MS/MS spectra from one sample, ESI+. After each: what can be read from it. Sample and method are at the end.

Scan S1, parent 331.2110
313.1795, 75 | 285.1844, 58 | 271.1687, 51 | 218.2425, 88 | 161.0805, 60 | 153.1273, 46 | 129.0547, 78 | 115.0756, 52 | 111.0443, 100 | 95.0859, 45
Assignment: Ion C17H31O6+, likely [M+H]+ of C17H30O6; structure open. Likely class: Fatty Acyls. Elutes at 556 s.
Assigned peaks: 95.0859 C7H11+ | 111.0443 C6H7O2+ | 115.0756 C6H11O2+ | 129.0547 C6H9O3+ | 153.1273 C10H17O+ | 161.0805 C7H13O4+

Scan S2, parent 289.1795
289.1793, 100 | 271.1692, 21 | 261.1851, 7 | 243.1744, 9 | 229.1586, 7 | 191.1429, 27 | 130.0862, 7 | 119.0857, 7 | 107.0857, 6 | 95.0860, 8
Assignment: Composition C18H25O3+; not identified further. Elutes at 556 s.
Structure candidates, most likely first: 6% CC(C=CC1(O)C(C)=C(C(C)C)C(=O)CC1(C)C)=CC(=O)O as [M+H-H2O]+ | 4% Hynapene B, CC1=C(C=CC=CC(=O)O)C2C(C)CC(C)CC2CC1=O as [M+H]+ | 90% something else
Assigned peaks: 95.0860 C7H11+ | 107.0857 C8H11+ | 119.0857 C9H11+ | 191.1429 C13H19O+ (loss of C5H6O2) | 229.1586 C16H21O+ (loss of C2H4O2) | 243.1744 C17H23O+ (loss of CH2O2) | 261.1851 C17H25O2+ (loss of CO) | 271.1692 C18H23O2+ (loss of H2O) | 289.1793 C18H25O3+ (precursor)

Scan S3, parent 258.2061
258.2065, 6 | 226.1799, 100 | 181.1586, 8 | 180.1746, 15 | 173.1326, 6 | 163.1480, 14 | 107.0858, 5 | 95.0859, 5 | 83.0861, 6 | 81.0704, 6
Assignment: Ion C14H28NO3+, likely [M+H]+ of C14H27NO3; structure open. Elutes at 514 s.
Structure candidates for C14H27NO3 [M+H]+, most likely first: 9% COC(=O)CCCCCCCCCCCC(N)=O (in silico) | 3% 14-amino-14-oxotetradecanoic acid, NC(=O)CCCCCCCCCCCCC(=O)O (in silico) | 88% something else
Assigned peaks: 81.0704 C6H9+ | 83.0861 C6H11+ | 95.0859 C7H11+ | 107.0858 C8H11+ | 163.1480 C12H19+ (loss of C2H9NO3) | 173.1326 C13H17+ (loss of CH11NO3) | 180.1746 C12H22N+ (loss of C2H6O3) | 181.1586 C12H21O+ (loss of C2H7NO2) | 226.1799 C13H24NO2+ (loss of CH4O) | 258.2065 C14H28NO3+ (precursor)

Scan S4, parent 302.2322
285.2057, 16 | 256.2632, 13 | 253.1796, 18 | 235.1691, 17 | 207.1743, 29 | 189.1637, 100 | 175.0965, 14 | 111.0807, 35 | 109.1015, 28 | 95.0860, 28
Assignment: Composition C16H32NO4+; not identified further. Elutes at 522 s.
Assigned peaks: 95.0860 C7H11+ | 109.1015 C8H13+ | 111.0807 C7H11O+ | 175.0965 C8H15O4+ | 189.1637 C14H21+ | 207.1743 C14H23O+ (loss of C2H9NO3) | 235.1691 C15H23O2+ (loss of CH9NO2) | 253.1796 C15H25O3+ (loss of CH7NO) | 285.2057 C16H29O4+ (loss of NH3)

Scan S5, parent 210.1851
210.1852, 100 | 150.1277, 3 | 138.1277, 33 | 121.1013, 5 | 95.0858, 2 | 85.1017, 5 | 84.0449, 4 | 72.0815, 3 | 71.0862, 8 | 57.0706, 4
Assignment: Composition C13H24NO+; not identified further. Elutes at 555 s.
Assigned peaks: 57.0706 C4H9+ | 71.0862 C5H11+ | 72.0815 C4H10N+ | 84.0449 C4H6NO+ | 85.1017 C6H13+ | 95.0858 C7H11+ | 121.1013 C9H13+ (loss of C4H11NO) | 138.1277 C9H16N+ (loss of C4H8O) | 150.1277 C10H16N+ (loss of C3H8O) | 210.1852 C13H24NO+ (precursor)

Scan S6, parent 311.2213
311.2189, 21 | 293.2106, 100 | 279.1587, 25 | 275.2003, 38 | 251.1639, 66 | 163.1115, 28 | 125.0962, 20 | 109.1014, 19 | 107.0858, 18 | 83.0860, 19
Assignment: Composition C18H31O4+; not identified further. Elutes at 523 s.
Assigned peaks: 83.0860 C6H11+ | 107.0858 C8H11+ | 109.1014 C8H13+ | 125.0962 C8H13O+ | 163.1115 C11H15O+ | 251.1639 C15H23O3+ (loss of C3H8O) | 275.2003 C18H27O2+ (loss of 2 H2O) | 293.2106 C18H29O3+ (loss of H2O) | 311.2189 C18H31O4+ (precursor)

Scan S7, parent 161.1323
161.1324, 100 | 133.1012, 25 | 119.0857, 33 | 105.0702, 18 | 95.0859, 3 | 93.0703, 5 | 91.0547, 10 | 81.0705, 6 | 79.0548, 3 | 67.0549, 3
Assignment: Composition C12H17+; not identified further. Elutes at 539 s.
Assigned peaks: 67.0549 C5H7+ (loss of C7H10) | 79.0548 C6H7+ (loss of C6H10) | 81.0705 C6H9+ (loss of C6H8) | 91.0547 C7H7+ (loss of C5H10) | 93.0703 C7H9+ (loss of C5H8) | 95.0859 C7H11+ (loss of C5H6) | 105.0702 C8H9+ (loss of C4H8) | 119.0857 C9H11+ (loss of C3H6) | 133.1012 C10H13+ (loss of C2H4) | 161.1324 C12H17+ (precursor)

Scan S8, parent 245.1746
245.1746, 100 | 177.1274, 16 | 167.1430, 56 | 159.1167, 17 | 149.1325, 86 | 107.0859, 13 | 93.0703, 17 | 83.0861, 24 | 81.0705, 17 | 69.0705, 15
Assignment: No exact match. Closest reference: Dodecanedioic acid, O=C(O)CCCCCCCCCCC(=O)O ([M+H]+ 231.1591), shifted by +14.0157 (+CH2). That gives C13H24O4 ([M+H]+). Probably one more CH2 (methylated form or homolog); the site is not known. Elutes at 550 s.
Assigned peaks: 69.0705 C5H9+ | 81.0705 C6H9+ | 83.0861 C6H11+ | 93.0703 C7H9+ | 107.0859 C8H11+ | 149.1325 C11H17+ (loss of C2H8O4) | 159.1167 C12H15+ (loss of CH10O4) | 167.1430 C11H19O+ (loss of C2H6O3) | 177.1274 C12H17O+ (loss of CH8O3) | 245.1746 C13H25O4+ (precursor)

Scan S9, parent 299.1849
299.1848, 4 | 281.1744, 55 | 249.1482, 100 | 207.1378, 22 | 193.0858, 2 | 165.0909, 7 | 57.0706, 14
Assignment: Ion C16H27O5+, likely [M+H]+ of C16H26O5; structure open. Elutes at 541 s.
Assigned peaks: 57.0706 C4H9+ | 165.0909 C10H13O2+ | 207.1378 C13H19O2+ (loss of C3H8O3) | 249.1482 C15H21O3+ (loss of CH6O2) | 281.1744 C16H25O4+ (loss of H2O) | 299.1848 C16H27O5+ (precursor)

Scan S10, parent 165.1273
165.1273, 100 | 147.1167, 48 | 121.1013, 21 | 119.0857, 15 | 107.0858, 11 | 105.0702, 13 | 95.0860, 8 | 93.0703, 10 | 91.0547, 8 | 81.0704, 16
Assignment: Composition C11H17O+; not identified further. Likely class: Organooxygen compounds. Possibly formed in the source. Elutes at 504 s.
Assigned peaks: 81.0704 C6H9+ (loss of C5H8O) | 91.0547 C7H7+ (loss of C4H10O) | 93.0703 C7H9+ (loss of C4H8O) | 95.0860 C7H11+ (loss of C4H6O) | 105.0702 C8H9+ (loss of C3H8O) | 107.0858 C8H11+ (loss of C3H6O) | 119.0857 C9H11+ (loss of C2H6O) | 121.1013 C9H13+ (loss of C2H4O) | 147.1167 C11H15+ (loss of H2O) | 165.1273 C11H17O+ (precursor)

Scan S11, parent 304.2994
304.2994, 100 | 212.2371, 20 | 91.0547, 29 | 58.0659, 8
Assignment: Benzododecinium, CCCCCCCCCCCC[N+](C)(C)Cc1ccccc1 or a close isomer (C21H38N, [M]+). Elutes at 513 s.
Structure candidates for C21H38N [M]+, most likely first: 48% Benzododecinium, CCCCCCCCCCCC[N+](C)(C)Cc1ccccc1 | 52% something else
Assigned peaks: 58.0659 C3H8N+ | 91.0547 C7H7+ | 212.2371 C14H30N+ (loss of C7H8) | 304.2994 C21H38N+ (precursor)

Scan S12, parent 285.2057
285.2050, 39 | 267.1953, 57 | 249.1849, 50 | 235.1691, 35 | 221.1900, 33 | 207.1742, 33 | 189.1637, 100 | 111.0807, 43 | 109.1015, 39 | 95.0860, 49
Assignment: Composition C16H29O4+; not identified further. Elutes at 533 s.
Assigned peaks: 95.0860 C7H11+ | 109.1015 C8H13+ | 111.0807 C7H11O+ | 189.1637 C14H21+ (loss of C2H8O4) | 207.1742 C14H23O+ (loss of C2H6O3) | 221.1900 C15H25O+ (loss of CH2O2 + H2O) | 235.1691 C15H23O2+ (loss of CH6O2) | 249.1849 C16H25O2+ (loss of 2 H2O) | 267.1953 C16H27O3+ (loss of H2O) | 285.2050 C16H29O4+ (precursor)

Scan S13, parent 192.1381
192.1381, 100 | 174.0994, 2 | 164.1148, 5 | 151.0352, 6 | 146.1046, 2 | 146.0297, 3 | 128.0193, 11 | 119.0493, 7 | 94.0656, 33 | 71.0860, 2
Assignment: Ion C12H18NO+, likely [M+H]+ of C12H17NO; structure open. Elutes at 511 s.
Assigned peaks: 71.0860 C5H11+ | 94.0656 C6H8N+ (loss of C6H10O) | 119.0493 C8H7O+ (loss of C4H11N) | 192.1381 C12H18NO+ (precursor)

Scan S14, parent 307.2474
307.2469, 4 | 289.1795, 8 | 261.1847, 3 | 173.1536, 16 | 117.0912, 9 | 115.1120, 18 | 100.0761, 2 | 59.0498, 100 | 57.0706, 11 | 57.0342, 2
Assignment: Ion C16H35O5+, likely [M+H]+ of C16H34O5; structure open. Likely class: Organooxygen compounds. Elutes at 518 s.
Structure candidates for C16H34O5 [M+H]+, most likely first: 18% 3-[3-[3-(3-butoxypropoxy)propoxy]propoxy]propan-1-ol, CCCCOCCCOCCCOCCCOCCCO | 13% CCCCOCC(C)OCC(C)OCC(C)OCC(C)O | 69% something else
Assigned peaks: 57.0706 C4H9+ | 59.0498 C3H7O+ | 115.1120 C7H15O+ | 117.0912 C6H13O2+ | 173.1536 C10H21O2+ | 307.2469 C16H35O5+ (precursor)

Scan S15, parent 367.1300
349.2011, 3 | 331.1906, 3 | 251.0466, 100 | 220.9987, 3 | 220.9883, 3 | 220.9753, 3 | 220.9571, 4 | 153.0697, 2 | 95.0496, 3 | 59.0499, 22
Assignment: Ion C18H24O6P+, likely [M+H]+ of C18H23O6P; structure open. Elutes at 510 s.
Assigned peaks: 59.0499 C3H7O+ | 251.0466 C12H12O4P+

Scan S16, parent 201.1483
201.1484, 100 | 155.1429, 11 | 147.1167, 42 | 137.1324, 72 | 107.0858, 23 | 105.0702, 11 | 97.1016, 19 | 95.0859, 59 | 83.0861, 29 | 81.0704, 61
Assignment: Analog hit: Brassylic acid | O=C(O)CCCCCCCCCCCC(=O)O | [M+H-H2O]+ | delta -26.0157 | -C2H2. Ion formula C11H21O3+. The formula is firmer than the structure. Elutes at 528 s.
Assigned peaks: 81.0704 C6H9+ | 83.0861 C6H11+ | 95.0859 C7H11+ | 97.1016 C7H13+ | 105.0702 C8H9+ (loss of C3H12O3) | 107.0858 C8H11+ (loss of C3H10O3) | 137.1324 C10H17+ (loss of CH2O2 + H2O) | 147.1167 C11H15+ (loss of 3 H2O) | 155.1429 C10H19O+ (loss of CH2O2) | 201.1484 C11H21O3+ (precursor)

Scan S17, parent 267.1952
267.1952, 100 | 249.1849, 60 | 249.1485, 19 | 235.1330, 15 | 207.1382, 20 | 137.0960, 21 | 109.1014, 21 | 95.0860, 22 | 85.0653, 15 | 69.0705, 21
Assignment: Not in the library, but it fragments like b-Caryophyllene oxide (C=C1CCC2OC2(C)CCC2C1CC2(C)C) offset by +46.0055 = +CH2O2. So [M+H]+ of C16H26O3. Treat the relationship as a lead only. May be an in-source fragment of S12. Elutes at 529 s.
Assigned peaks: 69.0705 C5H9+ | 85.0653 C5H9O+ | 95.0860 C7H11+ | 109.1014 C8H13+ | 137.0960 C9H13O+ | 207.1382 C13H19O2+ (loss of C3H8O) | 249.1849 C16H25O2+ (loss of H2O) | 267.1952 C16H27O3+ (precursor)

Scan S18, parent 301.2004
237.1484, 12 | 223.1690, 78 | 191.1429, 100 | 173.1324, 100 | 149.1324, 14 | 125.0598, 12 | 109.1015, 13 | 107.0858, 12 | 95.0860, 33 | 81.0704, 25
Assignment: Ion C16H29O5+, likely [M+H]+ of C16H28O5; structure open. Elutes at 546 s.
Assigned peaks: 81.0704 C6H9+ | 95.0860 C7H11+ | 107.0858 C8H11+ | 109.1015 C8H13+ | 125.0598 C7H9O2+ | 149.1324 C11H17+ | 173.1324 C13H17+ | 191.1429 C13H19O+ | 223.1690 C14H23O2+ (loss of C2H6O3) | 237.1484 C14H21O3+ (loss of C2H8O2)

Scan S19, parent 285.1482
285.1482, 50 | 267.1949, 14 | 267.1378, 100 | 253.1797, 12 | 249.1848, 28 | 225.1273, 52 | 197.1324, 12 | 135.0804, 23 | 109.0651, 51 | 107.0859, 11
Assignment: Composition C18H21O3+; not identified further. Elutes at 547 s.
Assigned peaks: 107.0859 C8H11+ | 109.0651 C7H9O+ | 135.0804 C9H11O+ | 197.1324 C15H17+ (loss of C3H4O3) | 225.1273 C16H17O+ (loss of C2H4O2) | 267.1378 C18H19O2+ (loss of H2O) | 285.1482 C18H21O3+ (precursor)

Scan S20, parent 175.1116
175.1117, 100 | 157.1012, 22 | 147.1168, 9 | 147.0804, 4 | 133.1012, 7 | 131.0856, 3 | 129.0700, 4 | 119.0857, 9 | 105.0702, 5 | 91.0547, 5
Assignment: Composition C12H15O+; not identified further. Possibly formed in the source. Elutes at 504 s.
Assigned peaks: 91.0547 C7H7+ (loss of C5H8O) | 105.0702 C8H9+ (loss of C4H6O) | 119.0857 C9H11+ (loss of C3H4O) | 129.0700 C10H9+ (loss of C2H6O) | 131.0856 C10H11+ (loss of C2H4O) | 133.1012 C10H13+ (loss of C2H2O) | 147.0804 C10H11O+ (loss of C2H4) | 147.1168 C11H15+ (loss of CO) | 157.1012 C12H13+ (loss of H2O) | 175.1117 C12H15O+ (precursor)

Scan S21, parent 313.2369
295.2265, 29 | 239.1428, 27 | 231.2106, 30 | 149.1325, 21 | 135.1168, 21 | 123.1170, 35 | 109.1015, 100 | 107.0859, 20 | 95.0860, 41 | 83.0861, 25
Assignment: Ion C18H33O4+, likely [M+H]+ of C18H32O4; structure open. Elutes at 547 s.
Assigned peaks: 83.0861 C6H11+ | 95.0860 C7H11+ | 107.0859 C8H11+ | 109.1015 C8H13+ | 123.1170 C9H15+ | 135.1168 C10H15+ | 149.1325 C11H17+ | 231.2106 C17H27+ (loss of CH6O4) | 295.2265 C18H31O3+ (loss of H2O)

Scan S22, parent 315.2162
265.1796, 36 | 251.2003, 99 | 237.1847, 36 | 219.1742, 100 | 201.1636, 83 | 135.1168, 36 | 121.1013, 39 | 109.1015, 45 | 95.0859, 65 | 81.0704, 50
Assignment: Ion C17H31O5+, likely [M+H]+ of C17H30O5; structure open. Elutes at 538 s.
Assigned peaks: 81.0704 C6H9+ | 95.0859 C7H11+ | 109.1015 C8H13+ | 121.1013 C9H13+ | 135.1168 C10H15+ | 201.1636 C15H21+ | 219.1742 C15H23O+ (loss of C2H8O4) | 237.1847 C15H25O2+ (loss of C2H6O3) | 251.2003 C16H27O2+ (loss of CH2O2 + H2O) | 265.1796 C16H25O3+ (loss of CH6O2)

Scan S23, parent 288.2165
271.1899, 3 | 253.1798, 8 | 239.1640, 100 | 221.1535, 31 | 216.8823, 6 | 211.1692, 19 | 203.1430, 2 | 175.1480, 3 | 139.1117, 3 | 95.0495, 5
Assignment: Composition C15H30NO4+; not identified further. Elutes at 526 s.
Assigned peaks: 95.0495 C6H7O+ | 211.1692 C13H23O2+ (loss of C2H7NO2) | 221.1535 C14H21O2+ (loss of CH9NO2) | 239.1640 C14H23O3+ (loss of CH7NO) | 253.1798 C15H25O3+ (loss of H2O + NH3)

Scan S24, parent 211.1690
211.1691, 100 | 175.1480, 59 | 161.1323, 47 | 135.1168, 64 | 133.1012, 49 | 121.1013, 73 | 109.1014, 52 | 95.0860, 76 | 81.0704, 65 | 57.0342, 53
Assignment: Composition C13H23O2+; not identified further. Elutes at 520 s.
Assigned peaks: 57.0342 C3H5O+ | 81.0704 C6H9+ | 95.0860 C7H11+ | 109.1014 C8H13+ | 121.1013 C9H13+ (loss of C4H10O2) | 133.1012 C10H13+ (loss of C3H10O2) | 135.1168 C10H15+ (loss of C3H8O2) | 161.1323 C12H17+ (loss of CH6O2) | 175.1480 C13H19+ (loss of 2 H2O) | 211.1691 C13H23O2+ (precursor)

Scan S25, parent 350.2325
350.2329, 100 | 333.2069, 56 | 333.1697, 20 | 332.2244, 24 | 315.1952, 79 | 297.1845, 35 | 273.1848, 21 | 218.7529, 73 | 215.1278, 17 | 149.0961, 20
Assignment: Ion C20H32NO4+, likely [M+NH4]+ of C20H28O4; structure open. Elutes at 535 s.
Structure candidates for C20H28O4 [M+NH4]+, most likely first: 7% CC(C)(O)c1ccc2c(c1)C(O)CC1C(C)(C(=O)O)CCCC21C | 5% CC1CC(O)C2(C)C(C(=O)O)=CCCC2C1(C)CCc1ccoc1 | 88% something else
Assigned peaks: 149.0961 C10H13O+ | 215.1278 C11H19O4+ | 273.1848 C18H25O2+ (loss of C2H7NO2) | 297.1845 C20H25O2+ (loss of 2 H2O + NH3) | 315.1952 C20H27O3+ (loss of H2O + NH3) | 333.2069 C20H29O4+ (loss of NH3) | 350.2329 C20H32NO4+ (precursor)

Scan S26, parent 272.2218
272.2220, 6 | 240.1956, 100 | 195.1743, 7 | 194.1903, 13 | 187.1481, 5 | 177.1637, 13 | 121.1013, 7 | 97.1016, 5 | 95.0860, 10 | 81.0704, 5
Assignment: Ion C15H30NO3+, likely [M+H]+ of C15H29NO3; structure open. Elutes at 544 s.
Assigned peaks: 81.0704 C6H9+ | 95.0860 C7H11+ | 97.1016 C7H13+ | 121.1013 C9H13+ | 177.1637 C13H21+ (loss of C2H9NO3) | 187.1481 C14H19+ (loss of CH11NO3) | 194.1903 C13H24N+ (loss of C2H6O3) | 195.1743 C13H23O+ (loss of C2H7NO2) | 240.1956 C14H26NO2+ (loss of CH4O) | 272.2220 C15H30NO3+ (precursor)

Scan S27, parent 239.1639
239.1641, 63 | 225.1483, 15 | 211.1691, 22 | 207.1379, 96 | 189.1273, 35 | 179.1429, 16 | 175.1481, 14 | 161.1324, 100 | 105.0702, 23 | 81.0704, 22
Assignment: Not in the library, but it fragments like Methyl jasmonate (CCC=CCC1C(=O)CCC1CC(=O)OC) offset by +14.0157 = +CH2. That gives C14H22O3 ([M+H]+). Probably one more CH2 (methylated form or homolog); the site is not known. The link is tentative. Elutes at 521 s.
Assigned peaks: 81.0704 C6H9+ | 105.0702 C8H9+ | 161.1324 C12H17+ (loss of C2H6O3) | 175.1481 C13H19+ (loss of CH2O2 + H2O) | 179.1429 C12H19O+ (loss of C2H4O2) | 189.1273 C13H17O+ (loss of CH6O2) | 207.1379 C13H19O2+ (loss of CH4O) | 225.1483 C13H21O3+ (loss of CH2) | 239.1641 C14H23O3+ (precursor)

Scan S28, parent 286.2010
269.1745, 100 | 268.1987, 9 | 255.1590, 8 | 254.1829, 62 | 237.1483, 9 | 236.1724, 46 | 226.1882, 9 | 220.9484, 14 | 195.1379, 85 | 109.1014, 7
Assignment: Ion C15H28NO4+, likely [M+NH4]+ of C15H24O4; structure open. Elutes at 555 s.
Assigned peaks: 109.1014 C8H13+ | 195.1379 C12H19O2+ (loss of C3H9NO2) | 237.1483 C14H21O3+ (loss of CH7NO) | 255.1590 C14H23O4+ (loss of CH5N) | 269.1745 C15H25O4+ (loss of NH3)

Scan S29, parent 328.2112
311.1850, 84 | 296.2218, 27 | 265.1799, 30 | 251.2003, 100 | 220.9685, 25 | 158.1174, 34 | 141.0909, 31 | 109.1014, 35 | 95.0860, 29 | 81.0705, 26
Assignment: Ion formula probably C17H30NO5+. Elutes at 549 s.
Assigned peaks: 81.0705 C6H9+ | 95.0860 C7H11+ | 109.1014 C8H13+ | 141.0909 C8H13O2+ | 158.1174 C8H16NO2+ | 251.2003 C16H27O2+ (loss of CH3NO3) | 265.1799 C16H25O3+ (loss of CH5NO2) | 311.1850 C17H27O5+ (loss of NH3)

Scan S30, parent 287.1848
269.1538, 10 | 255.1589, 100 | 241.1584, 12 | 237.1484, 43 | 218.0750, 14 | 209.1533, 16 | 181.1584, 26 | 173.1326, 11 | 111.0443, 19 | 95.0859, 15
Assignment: Ion C15H27O5+, likely [M+H]+ of C15H26O5; structure open. Elutes at 508 s.
Structure candidates for C15H26O5 [M+H]+, most likely first: 6% COC(=O)CCC(=O)CCCCCCCCCC(=O)O (in silico) | 4% 4-oxopentadecanedioic acid, O=C(O)CCCCCCCCCCC(=O)CCC(=O)O | 90% something else
Assigned peaks: 95.0859 C7H11+ | 111.0443 C6H7O2+ | 173.1326 C13H17+ | 181.1584 C12H21O+ | 209.1533 C13H21O2+ (loss of C2H6O3) | 237.1484 C14H21O3+ (loss of CH6O2) | 255.1589 C14H23O4+ (loss of CH4O)

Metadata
Source given for the study: environmental samples
Material: algae extract 45% in marine DOM
Extract: PPL solid-phase extraction
Method: laboratory 8
Data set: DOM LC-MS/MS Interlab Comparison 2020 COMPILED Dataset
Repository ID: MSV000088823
